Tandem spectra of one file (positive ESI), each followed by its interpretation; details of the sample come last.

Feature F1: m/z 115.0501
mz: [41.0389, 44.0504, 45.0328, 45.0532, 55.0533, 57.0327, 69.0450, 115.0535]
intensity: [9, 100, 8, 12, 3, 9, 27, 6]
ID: Composition C4H7N2O2+; not identified further. Another ion of the same compound would help confirm this.
Assigned peaks: 69.0450: C3H5N2+ (CH2O2 lost); 57.0327: C3H5O+ (CH2N2O lost); 45.0328: C2H5O+ (C2H2N2O lost); 44.0504: C2H6N+ (C2HNO2 lost); 41.0389: C3H5+ (CH2N2O2 lost)

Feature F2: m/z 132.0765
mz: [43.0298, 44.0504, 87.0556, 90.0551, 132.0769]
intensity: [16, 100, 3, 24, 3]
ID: [M+H]+ of C4H9N3O2: Creatine, CN(CC(=O)O)C(=N)N.
Ranked candidates for C4H9N3O2 [M+H]+: Creatine, CN(CC(=O)O)C(=N)N 0.91; not listed 0.09
Assigned peaks: 132.0769: precursor; 90.0551: C3H8NO2+ (CH2N2 lost); 44.0504: C2H6N+ (C2H4N2O2 lost)

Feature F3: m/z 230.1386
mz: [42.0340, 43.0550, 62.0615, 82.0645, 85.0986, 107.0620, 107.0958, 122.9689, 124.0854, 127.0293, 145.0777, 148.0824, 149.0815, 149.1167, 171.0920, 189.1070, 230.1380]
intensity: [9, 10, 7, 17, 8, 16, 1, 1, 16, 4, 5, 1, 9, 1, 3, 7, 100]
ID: Composition C12H16N5+; not identified further. Class: Diazines.
Assigned peaks: 230.1380: precursor; 171.0920: C11H11N2+ (CH5N3 lost); 149.0815: C7H9N4+ (C5H7N lost); 124.0854: C6H10N3+; 82.0645: C5H8N+; 43.0550: C3H7+; 42.0340: C2H4N+

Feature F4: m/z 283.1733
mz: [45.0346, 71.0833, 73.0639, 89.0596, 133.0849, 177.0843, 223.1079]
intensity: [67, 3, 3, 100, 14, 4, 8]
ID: [M+H]+ of C12H26O7: Hexaethylene glycol, OCCOCCOCCOCCOCCOCCO. Class: Organooxygen compounds.
Ranked candidates for C12H26O7 [M+H]+: Hexaethylene glycol, OCCOCCOCCOCCOCCOCCO 0.95; not listed 0.05
Assigned peaks: 133.0849: C6H13O3+ (*CCOCCOCCO); 89.0596: C4H9O2+ (*CCOCCO); 45.0346: C2H5O+

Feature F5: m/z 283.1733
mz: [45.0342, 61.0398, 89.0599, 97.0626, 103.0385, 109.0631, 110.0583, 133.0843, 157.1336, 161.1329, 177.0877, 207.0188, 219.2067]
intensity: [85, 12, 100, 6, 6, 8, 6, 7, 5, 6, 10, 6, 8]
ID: [M+H]+ of C12H26O7: Hexaethylene glycol, OCCOCCOCCOCCOCCOCCO. Class: Organooxygen compounds.
Ranked candidates for C12H26O7 [M+H]+: Hexaethylene glycol, OCCOCCOCCOCCOCCOCCO 0.93; not listed 0.07
Assigned peaks: 133.0843: C6H13O3+ (*CCOCCOCCO); 109.0631: C7H9O+; 103.0385: C4H7O3+; 89.0599: C4H9O2+ (*CCOCCO); 45.0342: C2H5O+

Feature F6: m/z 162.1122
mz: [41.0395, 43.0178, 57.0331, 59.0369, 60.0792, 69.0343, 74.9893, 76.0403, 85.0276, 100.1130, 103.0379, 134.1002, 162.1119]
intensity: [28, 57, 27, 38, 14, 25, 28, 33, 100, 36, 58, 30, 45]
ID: Composition C7H16NO3+; not identified further.
Assigned peaks: 162.1119: precursor; 103.0379: C4H7O3+ (C3H9N lost); 100.1130: C6H14N+ (CH2O3 lost); 85.0276: C4H5O2+ (C3H11NO lost); 76.0403: C2H6NO2+ (C5H10O lost); 69.0343: C4H5O+ (C3H11NO2 lost); 60.0792: C3H10N+; 57.0331: C3H5O+; 43.0178: C2H3O+; 41.0395: C3H5+

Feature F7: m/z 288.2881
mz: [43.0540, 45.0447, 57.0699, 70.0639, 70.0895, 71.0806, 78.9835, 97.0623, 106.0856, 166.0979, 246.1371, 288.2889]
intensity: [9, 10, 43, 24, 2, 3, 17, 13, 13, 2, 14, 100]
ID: Composition C17H38NO2+; not identified further. Class: Fatty Acyls.
Assigned peaks: 288.2889: precursor; 57.0699: C4H9+; 43.0540: C3H7+

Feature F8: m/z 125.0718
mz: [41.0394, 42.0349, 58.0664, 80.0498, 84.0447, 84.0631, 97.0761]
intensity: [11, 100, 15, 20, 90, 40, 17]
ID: Composition C6H9N2O+; not identified further.
Assigned peaks: 97.0761: C5H9N2+ (CO lost); 84.0447: C4H6NO+ (C2H3N lost); 80.0498: C5H6N+ (CH3NO lost); 58.0664: C3H8N+ (C3HNO lost); 42.0349: C2H4N+ (C4H5NO lost); 41.0394: C3H5+ (C3H4N2O lost)

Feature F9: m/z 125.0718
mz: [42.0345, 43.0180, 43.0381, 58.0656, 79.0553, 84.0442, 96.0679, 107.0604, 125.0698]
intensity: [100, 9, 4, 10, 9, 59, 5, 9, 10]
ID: Composition C6H9N2O+; not identified further.
Assigned peaks: 125.0698: precursor; 107.0604: C6H7N2+ (H2O lost); 84.0442: C4H6NO+ (C2H3N lost); 58.0656: C3H8N+ (C3HNO lost); 43.0180: C2H3O+ (C4H6N2 lost); 42.0345: C2H4N+ (C4H5NO lost)

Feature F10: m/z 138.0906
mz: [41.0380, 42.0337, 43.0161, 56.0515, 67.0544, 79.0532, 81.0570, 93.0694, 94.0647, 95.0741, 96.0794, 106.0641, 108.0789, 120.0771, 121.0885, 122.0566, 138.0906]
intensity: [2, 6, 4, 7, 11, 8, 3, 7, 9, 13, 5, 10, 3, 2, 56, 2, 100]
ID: Ion C8H12NO+, likely [M+H]+ of C8H11NO; structure open.
Ranked candidates: 2,4,6-Trimethylpyridine 1-oxide, Cc1cc(C)[n+]([O-])c(C)c1 as [M+H]+ 0.25; 1-hydroxy-2,4,5-trimethylpyridin-1-ium, Cc1cc(C)[n+](O)cc1C as [M]+ 0.13; 1-hydroxy-2,3,6-trimethylpyridin-1-ium, Cc1ccc(C)[n+](O)c1C as [M]+ 0.09; 1-hydroxy-2,3,4-trimethylpyridin-1-ium, Cc1cc[n+](O)c(C)c1C as [M]+ 0.07; 2,3,5-trimethyl-1-oxidopyridin-1-ium, Cc1cc(C)c(C)[n+]([O-])c1 as [M+H]+ 0.04; not listed 0.42
Assigned peaks: 138.0906: precursor; 106.0641: C7H8N+ (CH4O lost); 94.0647: C6H8N+ (C2H4O lost); 93.0694: C7H9+ (CH3NO lost); 79.0532: C6H7+ (C2H5NO lost); 67.0544: C5H7+ (C3H5NO lost); 42.0337: C2H4N+ (C6H8O lost)

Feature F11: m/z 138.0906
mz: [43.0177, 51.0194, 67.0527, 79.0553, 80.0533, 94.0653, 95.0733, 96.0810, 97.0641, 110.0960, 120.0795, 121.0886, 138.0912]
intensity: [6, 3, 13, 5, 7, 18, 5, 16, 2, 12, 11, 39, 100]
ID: Composition C8H12NO+; not identified further.
Ranked candidates: 2,4,6-Trimethylpyridine 1-oxide, Cc1cc(C)[n+]([O-])c(C)c1 as [M+H]+ 0.17; 1-hydroxy-3,4,5-trimethylpyridin-1-ium, Cc1c[n+](O)cc(C)c1C as [M]+ 0.09; 1-hydroxy-2,3,4-trimethylpyridin-1-ium, Cc1cc[n+](O)c(C)c1C as [M]+ 0.09; 1-hydroxy-2,3,6-trimethylpyridin-1-ium, Cc1ccc(C)[n+](O)c1C as [M]+ 0.08; 2,4,5-trimethyl-1-oxidopyridin-1-ium, Cc1cc(C)[n+]([O-])cc1C as [M+H]+ 0.04; not listed 0.53
Assigned peaks: 138.0912: precursor; 120.0795: C8H10N+ (H2O lost); 110.0960: C7H12N+ (CO lost); 97.0641: C6H9O+ (C2H3N lost); 96.0810: C6H10N+ (C2H2O lost); 94.0653: C6H8N+ (C2H4O lost); 79.0553: C6H7+ (C2H5NO lost); 67.0527: C5H7+ (C3H5NO lost); 43.0177: C2H3O+ (C6H9N lost)

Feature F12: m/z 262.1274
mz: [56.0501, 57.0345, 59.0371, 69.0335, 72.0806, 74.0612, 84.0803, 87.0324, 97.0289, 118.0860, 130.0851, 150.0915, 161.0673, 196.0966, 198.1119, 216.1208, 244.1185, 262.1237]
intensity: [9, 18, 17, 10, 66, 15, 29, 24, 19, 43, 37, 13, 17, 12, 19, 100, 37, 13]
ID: Composition C11H20NO6+; not identified further. Class: Carboxylic acids and derivatives.
Ranked candidates for C11H21NO7 [M+H-H2O]+: N-(1-Deoxy-1-fructosyl)valine, CC(C)C(NCC1(O)OC(CO)C(O)C1O)C(=O)O 0.15; CC(C)C(NCC(=O)C(O)C(O)C(O)CO)C(=O)O 0.10; N-(1-deoxy-fructopyranos-1-yl)-valine betaine, CC(C)C(NCC1(O)OCC(O)C(O)C1O)C(=O)O 0.04; not listed 0.71
Assigned peaks: 244.1185: C11H18NO5+ (H2O lost); 216.1208: C10H18NO4+ (CH2O2 lost); 198.1119: C10H16NO3+ (CH2O2 + H2O lost); 196.0966: C10H14NO3+ (CH6O3 lost); 150.0915: C9H12NO+; 130.0851: C6H12NO2+; 118.0860: C5H12NO2+; 97.0289: C5H5O2+; 84.0803: C5H10N+; 74.0612: C3H8NO+; 72.0806: C4H10N+; 69.0335: C4H5O+; 57.0345: C3H5O+; 56.0501: C3H6N+

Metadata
Species: Homo sapiens
Mass spectrometer: 6545 Q-TOF LC/MS
Dataset: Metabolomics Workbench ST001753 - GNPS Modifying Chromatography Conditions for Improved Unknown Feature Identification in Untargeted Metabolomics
Keywords: GNPS
